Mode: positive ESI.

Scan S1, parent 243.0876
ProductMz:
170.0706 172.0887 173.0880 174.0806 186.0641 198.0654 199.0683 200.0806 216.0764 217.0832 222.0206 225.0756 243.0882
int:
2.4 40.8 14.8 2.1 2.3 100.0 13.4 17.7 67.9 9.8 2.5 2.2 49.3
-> lumichrome, C12H10N4O2, [M+H]+, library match (level 2). SMILES Cc1cc2nc3[nH]c(=O)[nH]c(=O)c3nc2cc1C. Compound class: Organoheterocyclic compounds / Pteridines and derivatives. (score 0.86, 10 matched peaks). RT 3.5 min.
Assigned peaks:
- 170.0706 = C10H8N3+
- 198.0654 = C11H8N3O+
- 216.0764 = C11H10N3O2+
- 243.0882 = precursor

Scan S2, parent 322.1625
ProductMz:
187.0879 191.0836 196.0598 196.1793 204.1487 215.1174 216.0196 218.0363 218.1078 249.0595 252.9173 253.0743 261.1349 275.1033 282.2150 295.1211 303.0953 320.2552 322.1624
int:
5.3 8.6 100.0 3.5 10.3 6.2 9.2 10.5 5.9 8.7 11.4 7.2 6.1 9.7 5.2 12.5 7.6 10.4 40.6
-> Ion formula C15H25NNaO5+; adduct and structure open. This ion alone may not settle the call. (p = 0.98). RT 3.6 min.
Assigned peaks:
- 196.0598 = C9H10NO4+
- 322.1624 = precursor

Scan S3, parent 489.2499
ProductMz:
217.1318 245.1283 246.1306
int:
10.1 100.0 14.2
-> Ion formula C28H33N4O4+; adduct and structure open. Likely class: Carboxylic acids and derivatives. (p = 0.98). RT 3.2 min.
Assigned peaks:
- 245.1283 = C14H17N2O2+

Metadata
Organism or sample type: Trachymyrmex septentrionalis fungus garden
Mass spectrometer: maXis
Method: C18 reversed phase, ESI, maXis Q-TOF
Extract: dichloromethane/methanol
Material: fungus garden
Project: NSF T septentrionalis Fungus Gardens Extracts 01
